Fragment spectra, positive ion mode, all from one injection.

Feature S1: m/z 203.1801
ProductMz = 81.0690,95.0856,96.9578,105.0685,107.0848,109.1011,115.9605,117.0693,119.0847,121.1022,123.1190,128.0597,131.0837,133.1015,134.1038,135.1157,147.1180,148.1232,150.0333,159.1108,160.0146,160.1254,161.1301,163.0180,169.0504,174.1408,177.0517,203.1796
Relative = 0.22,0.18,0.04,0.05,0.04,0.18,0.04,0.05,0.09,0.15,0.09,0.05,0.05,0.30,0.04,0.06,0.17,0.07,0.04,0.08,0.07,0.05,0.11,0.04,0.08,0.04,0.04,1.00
Composition C15H23+; not identified further. RT = 0.9 min.
Peaks:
m/z 81.0690 C6H9+ loss of C9H14
m/z 95.0856 C7H11+ loss of C8H12
m/z 107.0848 C8H11+ loss of C7H12
m/z 109.1011 C8H13+ loss of C7H10
m/z 117.0693 C9H9+ loss of C6H14
m/z 121.1022 C9H13+ loss of C6H10
m/z 133.1015 C10H13+ loss of C5H10
m/z 147.1180 C11H15+ loss of C4H8
m/z 160.1254 C12H16+•
m/z 174.1408 C13H18+•
m/z 203.1796 C15H23+ precursor

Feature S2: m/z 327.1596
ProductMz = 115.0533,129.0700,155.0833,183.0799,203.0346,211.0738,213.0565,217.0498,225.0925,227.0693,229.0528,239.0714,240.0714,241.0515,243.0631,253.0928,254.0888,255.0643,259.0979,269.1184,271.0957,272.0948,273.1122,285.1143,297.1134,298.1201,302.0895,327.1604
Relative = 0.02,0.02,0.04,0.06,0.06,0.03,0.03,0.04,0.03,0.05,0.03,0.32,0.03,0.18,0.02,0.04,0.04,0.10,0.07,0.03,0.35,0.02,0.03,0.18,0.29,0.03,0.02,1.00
Ion C20H23O4+, likely [M+H]+ of C20H22O4; structure open. RT = 1.5 min.
Possible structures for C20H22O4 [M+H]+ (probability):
29% Dentatin, C=CC(C)(C)c1c2c(c(OC)c3ccc(=O)oc13)C=CC(C)(C)O2
17% C=CC(C)(C)c1c(OC)c2c(c3ccc(=O)oc13)OC(C)(C)C=C2
54% not listed
Peaks:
m/z 129.0700 C10H9+ loss of C10H14O4
m/z 183.0799 C13H11O+ loss of C7H12O3
m/z 203.0346 C11H7O4+ loss of C9H16
m/z 217.0498 C12H9O4+ loss of C8H14
m/z 225.0925 C15H13O2+ loss of C5H10O2
m/z 227.0693 C14H11O3+ loss of C6H12O
m/z 239.0714 C15H11O3+ loss of C5H12O
m/z 255.0643 C15H11O4+ loss of C5H12
m/z 259.0979 C15H15O4+ loss of C5H8
m/z 269.1184 C17H17O3+ loss of C3H6O
m/z 271.0957 C16H15O4+ loss of C4H8
m/z 273.1122 C16H17O4+ loss of C4H6
m/z 297.1134 C18H17O4+ loss of C2H6
m/z 327.1604 C20H23O4+ precursor

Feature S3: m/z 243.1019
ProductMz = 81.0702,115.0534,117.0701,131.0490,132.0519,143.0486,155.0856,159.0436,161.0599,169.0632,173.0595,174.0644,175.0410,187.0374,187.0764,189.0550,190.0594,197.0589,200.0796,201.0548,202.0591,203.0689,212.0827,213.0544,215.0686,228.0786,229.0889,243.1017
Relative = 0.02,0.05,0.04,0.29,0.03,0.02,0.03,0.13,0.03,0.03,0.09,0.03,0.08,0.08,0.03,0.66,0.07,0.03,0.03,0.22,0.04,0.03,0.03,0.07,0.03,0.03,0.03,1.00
Composition C15H15O3+; not identified further. RT = 0.9 min.
Peaks:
m/z 115.0534 C9H7+ loss of C6H8O3
m/z 117.0701 C9H9+ loss of C6H6O3
m/z 131.0490 C9H7O+ loss of C6H8O2
m/z 155.0856 C12H11+ loss of C3H4O3
m/z 159.0436 C10H7O2+ loss of C5H8O
m/z 161.0599 C10H9O2+ loss of C5H6O
m/z 173.0595 C11H9O2+ loss of C4H6O
m/z 187.0764 C12H11O2+ loss of C3H4O
m/z 189.0550 C11H9O3+ loss of C4H6
m/z 197.0589 C13H9O2+ loss of C2H6O
m/z 201.0548 C12H9O3+ loss of C3H6
m/z 213.0544 C13H9O3+ loss of C2H6
m/z 243.1017 C15H15O3+ precursor

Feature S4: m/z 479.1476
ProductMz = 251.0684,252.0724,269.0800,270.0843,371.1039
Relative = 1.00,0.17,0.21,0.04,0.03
Composition C28H24NaO6+; not identified further. Likely class: Coumarins and derivatives. RT = 1.4 min.
Peaks:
m/z 251.0684 C14H12NaO3+

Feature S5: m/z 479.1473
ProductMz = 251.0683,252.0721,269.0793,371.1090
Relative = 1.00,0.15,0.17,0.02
Composition C28H24NaO6+; not identified further. Likely class: Coumarins and derivatives. RT = 1.4 min.
Peaks:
m/z 251.0683 C14H12NaO3+
m/z 269.0793 C14H14NaO4+

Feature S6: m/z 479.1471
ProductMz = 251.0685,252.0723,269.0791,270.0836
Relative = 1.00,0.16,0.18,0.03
Composition C28H24NaO6+; not identified further. Likely class: Coumarins and derivatives. RT = 0.9 min.
Peaks:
m/z 251.0685 C14H12NaO3+
m/z 269.0791 C14H14NaO4+

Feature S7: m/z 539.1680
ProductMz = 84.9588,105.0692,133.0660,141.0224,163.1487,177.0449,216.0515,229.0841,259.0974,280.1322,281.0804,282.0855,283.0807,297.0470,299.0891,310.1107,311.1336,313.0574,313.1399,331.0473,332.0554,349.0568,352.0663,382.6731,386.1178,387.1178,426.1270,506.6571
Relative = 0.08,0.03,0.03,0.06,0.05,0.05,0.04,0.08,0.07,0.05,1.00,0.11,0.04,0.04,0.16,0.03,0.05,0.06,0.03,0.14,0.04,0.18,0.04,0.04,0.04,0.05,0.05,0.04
Composition C30H28NaO8+; not identified further. RT = 0.5 min.
Peaks:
m/z 163.1487 C12H19+
m/z 229.0841 C12H14NaO3+
m/z 259.0974 C15H15O4+
m/z 281.0804 C17H13O4+
m/z 299.0891 C15H16NaO5+

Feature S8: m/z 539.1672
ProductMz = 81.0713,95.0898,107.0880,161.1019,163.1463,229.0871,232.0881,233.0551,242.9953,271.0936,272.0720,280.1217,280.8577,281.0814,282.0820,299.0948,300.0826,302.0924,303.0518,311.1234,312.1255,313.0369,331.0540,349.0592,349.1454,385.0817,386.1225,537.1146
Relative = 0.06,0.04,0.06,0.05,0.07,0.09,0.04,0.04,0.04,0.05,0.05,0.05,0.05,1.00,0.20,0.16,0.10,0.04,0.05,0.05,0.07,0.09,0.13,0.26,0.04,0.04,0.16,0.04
Composition C30H28NaO8+; not identified further. RT = 1.0 min.
Peaks:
m/z 229.0871 C14H13O3+
m/z 271.0936 C14H16NaO4+
m/z 281.0814 C17H13O4+
m/z 303.0518 C15H11O7+

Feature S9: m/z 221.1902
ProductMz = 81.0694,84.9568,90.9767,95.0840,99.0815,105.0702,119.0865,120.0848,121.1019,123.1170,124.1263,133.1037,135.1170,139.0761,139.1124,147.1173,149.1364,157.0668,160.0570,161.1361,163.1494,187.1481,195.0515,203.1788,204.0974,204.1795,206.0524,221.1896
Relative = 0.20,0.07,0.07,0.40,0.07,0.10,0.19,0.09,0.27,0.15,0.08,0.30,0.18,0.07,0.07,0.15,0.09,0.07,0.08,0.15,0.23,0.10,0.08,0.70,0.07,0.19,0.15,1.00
Composition C15H25O+; not identified further. RT = 1.0 min.
Possible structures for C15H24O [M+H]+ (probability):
21% b-Caryophyllene oxide, C=C1CCC2OC2(C)CCC2C1CC2(C)C
5% Isoaromadendrene oxide, CC1CCC2C1C1C(CCC23CO3)C1(C)C
74% not listed
Peaks:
m/z 81.0694 C6H9+ loss of C9H16O
m/z 99.0815 C6H11O+ loss of C9H14
m/z 105.0702 C8H9+ loss of C7H16O
m/z 119.0865 C9H11+ loss of C6H14O
m/z 121.1019 C9H13+ loss of C6H12O
m/z 123.1170 C9H15+ loss of C6H10O
m/z 135.1170 C10H15+ loss of C5H10O
m/z 139.1124 C9H15O+ loss of C6H10
m/z 147.1173 C11H15+ loss of C4H10O
m/z 187.1481 C14H19+ loss of CH6O
m/z 203.1788 C15H23+ loss of H2O
m/z 221.1896 C15H25O+ precursor

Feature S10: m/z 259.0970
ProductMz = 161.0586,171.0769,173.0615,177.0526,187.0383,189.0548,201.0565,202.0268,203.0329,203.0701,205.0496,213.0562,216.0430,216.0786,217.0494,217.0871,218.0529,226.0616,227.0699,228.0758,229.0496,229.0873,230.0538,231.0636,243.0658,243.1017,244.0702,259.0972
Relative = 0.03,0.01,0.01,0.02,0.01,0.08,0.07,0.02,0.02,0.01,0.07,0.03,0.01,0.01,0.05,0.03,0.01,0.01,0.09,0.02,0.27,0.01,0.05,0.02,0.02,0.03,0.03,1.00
Composition C15H15O4+; not identified further. RT = 1.9 min.
Peaks:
m/z 189.0548 C11H9O3+ loss of C4H6O
m/z 203.0701 C12H11O3+ loss of C3H4O
m/z 205.0496 C11H9O4+ loss of C4H6
m/z 217.0494 C12H9O4+ loss of C3H6
m/z 217.0871 C13H13O3+ loss of C2H2O
m/z 227.0699 C14H11O3+ loss of CH4O
m/z 229.0496 C13H9O4+ loss of C2H6
m/z 229.0873 C14H13O3+ loss of CH2O
m/z 243.0658 C14H11O4+ loss of CH4
m/z 259.0972 C15H15O4+ precursor

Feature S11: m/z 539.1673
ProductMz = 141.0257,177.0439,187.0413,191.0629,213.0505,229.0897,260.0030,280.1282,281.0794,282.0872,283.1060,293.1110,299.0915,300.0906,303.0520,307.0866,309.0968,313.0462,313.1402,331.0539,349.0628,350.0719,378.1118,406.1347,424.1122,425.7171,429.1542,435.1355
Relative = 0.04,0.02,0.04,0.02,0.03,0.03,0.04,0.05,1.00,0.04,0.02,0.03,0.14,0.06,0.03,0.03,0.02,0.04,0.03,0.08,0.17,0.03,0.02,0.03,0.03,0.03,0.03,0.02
Composition C30H28NaO8+; not identified further. RT = 1.6 min.
Peaks:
m/z 281.0794 C15H14NaO4+
m/z 299.0915 C17H15O5+

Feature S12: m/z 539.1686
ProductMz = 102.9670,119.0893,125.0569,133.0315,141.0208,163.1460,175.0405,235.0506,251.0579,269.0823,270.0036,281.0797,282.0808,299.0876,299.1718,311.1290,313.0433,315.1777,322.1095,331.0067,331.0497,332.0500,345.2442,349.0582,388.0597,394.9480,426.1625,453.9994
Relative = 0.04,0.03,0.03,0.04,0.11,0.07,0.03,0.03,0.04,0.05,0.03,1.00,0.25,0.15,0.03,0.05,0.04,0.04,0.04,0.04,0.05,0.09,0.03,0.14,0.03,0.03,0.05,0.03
Composition C30H28NaO8+; not identified further. RT = 0.4 min.
Peaks:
m/z 269.0823 C16H13O4+
m/z 311.1290 C19H19O4+

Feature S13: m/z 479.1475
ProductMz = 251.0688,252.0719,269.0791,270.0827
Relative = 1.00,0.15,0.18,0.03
Composition C28H24NaO6+; not identified further. RT = 0.3 min.
Peaks:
m/z 251.0688 C14H12NaO3+
m/z 269.0791 C14H14NaO4+

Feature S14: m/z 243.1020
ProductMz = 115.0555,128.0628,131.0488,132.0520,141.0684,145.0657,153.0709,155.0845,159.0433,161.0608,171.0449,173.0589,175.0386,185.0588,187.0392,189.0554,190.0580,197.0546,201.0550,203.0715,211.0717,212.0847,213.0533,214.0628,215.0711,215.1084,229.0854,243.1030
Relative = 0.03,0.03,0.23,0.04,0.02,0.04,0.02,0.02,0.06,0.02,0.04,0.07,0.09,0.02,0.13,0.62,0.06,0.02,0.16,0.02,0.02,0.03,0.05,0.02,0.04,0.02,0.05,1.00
Composition C15H15O3+; not identified further. Likely class: Coumarins and derivatives. RT = 0.8 min.
Peaks:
m/z 131.0488 C9H7O+ loss of C6H8O2
m/z 145.0657 C10H9O+ loss of C5H6O2
m/z 159.0433 C10H7O2+ loss of C5H8O
m/z 171.0449 C11H7O2+ loss of C4H8O
m/z 175.0386 C10H7O3+ loss of C5H8
m/z 187.0392 C11H7O3+ loss of C4H8
m/z 189.0554 C11H9O3+ loss of C4H6
m/z 201.0550 C12H9O3+ loss of C3H6
m/z 215.0711 C13H11O3+ loss of C2H4
m/z 229.0854 C14H13O3+ loss of CH2
m/z 243.1030 C15H15O3+ precursor

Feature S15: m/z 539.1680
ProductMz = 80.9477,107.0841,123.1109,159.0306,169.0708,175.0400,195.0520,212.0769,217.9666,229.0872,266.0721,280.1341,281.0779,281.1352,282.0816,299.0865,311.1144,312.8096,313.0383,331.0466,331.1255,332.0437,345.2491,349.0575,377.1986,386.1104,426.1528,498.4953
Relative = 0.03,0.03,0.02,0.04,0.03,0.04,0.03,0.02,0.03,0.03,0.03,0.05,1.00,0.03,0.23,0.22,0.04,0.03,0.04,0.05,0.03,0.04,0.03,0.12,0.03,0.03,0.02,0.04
Composition C30H28NaO8+; not identified further. RT = 1.6 min.
Peaks:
m/z 281.0779 C15H14NaO4+
m/z 331.0466 C16H11O8+

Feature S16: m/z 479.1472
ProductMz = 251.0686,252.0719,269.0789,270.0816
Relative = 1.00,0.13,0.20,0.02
Composition C28H24NaO6+; not identified further. RT = 0.9 min.
Peaks:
m/z 251.0686 C14H12NaO3+
m/z 269.0789 C14H14NaO4+

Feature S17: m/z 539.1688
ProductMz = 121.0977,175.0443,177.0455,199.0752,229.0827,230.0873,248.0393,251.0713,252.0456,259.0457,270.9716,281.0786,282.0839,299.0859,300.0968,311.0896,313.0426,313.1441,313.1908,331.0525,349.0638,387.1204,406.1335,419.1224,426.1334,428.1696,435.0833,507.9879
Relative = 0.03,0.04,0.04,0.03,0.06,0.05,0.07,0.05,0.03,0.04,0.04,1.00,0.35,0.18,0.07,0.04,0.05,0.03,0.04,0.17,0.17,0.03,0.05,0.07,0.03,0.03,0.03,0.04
Composition C30H28NaO8+; not identified further. RT = 1.5 min.
Peaks:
m/z 229.0827 C12H14NaO3+
m/z 251.0713 C16H11O3+
m/z 259.0457 C10H11O8+
m/z 281.0786 C15H14NaO4+
m/z 311.0896 C16H16NaO5+

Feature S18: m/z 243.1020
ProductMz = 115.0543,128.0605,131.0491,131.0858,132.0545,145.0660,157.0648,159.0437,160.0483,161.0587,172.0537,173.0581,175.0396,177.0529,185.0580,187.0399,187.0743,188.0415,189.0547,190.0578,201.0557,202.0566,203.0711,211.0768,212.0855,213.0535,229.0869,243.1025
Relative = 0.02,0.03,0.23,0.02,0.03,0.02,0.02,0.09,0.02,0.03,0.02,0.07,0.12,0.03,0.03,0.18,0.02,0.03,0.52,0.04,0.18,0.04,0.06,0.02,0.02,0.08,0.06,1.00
Composition C15H15O3+; not identified further. Likely class: Coumarins and derivatives. RT = 0.9 min.
Peaks:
m/z 115.0543 C9H7+ loss of C6H8O3
m/z 131.0491 C9H7O+ loss of C6H8O2
m/z 157.0648 C11H9O+ loss of C4H6O2
m/z 159.0437 C10H7O2+ loss of C5H8O
m/z 175.0396 C10H7O3+ loss of C5H8
m/z 187.0399 C11H7O3+ loss of C4H8
m/z 189.0547 C11H9O3+ loss of C4H6
m/z 201.0557 C12H9O3+ loss of C3H6
m/z 203.0711 C12H11O3+ loss of C3H4
m/z 211.0768 C14H11O2+ loss of CH4O
m/z 229.0869 C14H13O3+ loss of CH2
m/z 243.1025 C15H15O3+ precursor

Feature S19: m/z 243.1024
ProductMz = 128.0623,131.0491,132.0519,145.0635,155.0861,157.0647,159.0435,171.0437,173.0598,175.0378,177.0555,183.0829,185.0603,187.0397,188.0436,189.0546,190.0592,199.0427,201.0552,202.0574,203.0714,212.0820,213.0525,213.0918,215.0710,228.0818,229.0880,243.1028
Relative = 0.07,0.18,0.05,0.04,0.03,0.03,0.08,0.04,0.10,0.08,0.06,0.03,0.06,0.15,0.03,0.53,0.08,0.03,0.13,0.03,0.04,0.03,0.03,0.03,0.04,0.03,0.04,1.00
Composition C15H15O3+; not identified further. RT = 1.4 min.
Peaks:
m/z 128.0623 C10H8+•
m/z 131.0491 C9H7O+ loss of C6H8O2
m/z 155.0861 C12H11+ loss of C3H4O3
m/z 157.0647 C11H9O+ loss of C4H6O2
m/z 159.0435 C10H7O2+ loss of C5H8O
m/z 171.0437 C11H7O2+ loss of C4H8O
m/z 173.0598 C11H9O2+ loss of C4H6O
m/z 177.0555 C10H9O3+ loss of C5H6
m/z 185.0603 C12H9O2+ loss of C3H6O
m/z 187.0397 C11H7O3+ loss of C4H8
m/z 189.0546 C11H9O3+ loss of C4H6
m/z 201.0552 C12H9O3+ loss of C3H6
m/z 203.0714 C12H11O3+ loss of C3H4
m/z 213.0918 C14H13O2+ loss of CH2O
m/z 215.0710 C13H11O3+ loss of C2H4
m/z 243.1028 C15H15O3+ precursor

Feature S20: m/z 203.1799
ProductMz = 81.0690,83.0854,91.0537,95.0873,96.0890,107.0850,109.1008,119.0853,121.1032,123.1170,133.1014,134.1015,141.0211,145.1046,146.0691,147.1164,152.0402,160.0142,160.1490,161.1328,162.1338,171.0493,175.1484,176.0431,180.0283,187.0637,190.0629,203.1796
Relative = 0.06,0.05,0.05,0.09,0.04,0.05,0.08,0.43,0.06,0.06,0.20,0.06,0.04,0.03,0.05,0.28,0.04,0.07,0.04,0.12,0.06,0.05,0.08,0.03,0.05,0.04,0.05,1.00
Composition C15H23+; not identified further. RT = 0.9 min.
Possible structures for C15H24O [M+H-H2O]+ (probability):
8% b-Caryophyllene oxide, C=C1CCC2OC2(C)CCC2C1CC2(C)C
4% C=C1CCC(C(C)C)=CC2C1CCC2(C)O
88% not listed
Peaks:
m/z 81.0690 C6H9+ loss of C9H14
m/z 83.0854 C6H11+ loss of C9H12
m/z 91.0537 C7H7+ loss of C8H16
m/z 107.0850 C8H11+ loss of C7H12
m/z 109.1008 C8H13+ loss of C7H10
m/z 119.0853 C9H11+ loss of C6H12
m/z 123.1170 C9H15+ loss of C6H8
m/z 133.1014 C10H13+ loss of C5H10
m/z 147.1164 C11H15+ loss of C4H8
m/z 161.1328 C12H17+ loss of C3H6
m/z 175.1484 C13H19+ loss of C2H4
m/z 203.1796 C15H23+ precursor

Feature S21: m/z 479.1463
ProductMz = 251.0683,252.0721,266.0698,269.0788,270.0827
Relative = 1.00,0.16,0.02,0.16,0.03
Composition C28H24NaO6+; not identified further. Likely class: Coumarins and derivatives. RT = 1.4 min.
Peaks:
m/z 251.0683 C14H12NaO3+
m/z 269.0788 C14H14NaO4+

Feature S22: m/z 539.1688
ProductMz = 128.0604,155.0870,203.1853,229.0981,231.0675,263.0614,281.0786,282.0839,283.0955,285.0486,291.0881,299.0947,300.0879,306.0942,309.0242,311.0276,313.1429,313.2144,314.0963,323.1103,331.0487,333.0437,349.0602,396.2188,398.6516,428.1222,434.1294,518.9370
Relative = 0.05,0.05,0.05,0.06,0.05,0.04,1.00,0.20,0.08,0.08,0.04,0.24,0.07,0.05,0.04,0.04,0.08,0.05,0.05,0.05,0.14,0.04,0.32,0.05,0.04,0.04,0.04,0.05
Composition C30H28NaO8+; not identified further. RT = 1.5 min.
Peaks:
m/z 281.0786 C15H14NaO4+
m/z 291.0881 C15H15O6+
m/z 323.1103 C14H20NaO7+

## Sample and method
Mass spectrometer: maXis 4G
Method: maXis 4G LC-MS
Run type: blank
Study: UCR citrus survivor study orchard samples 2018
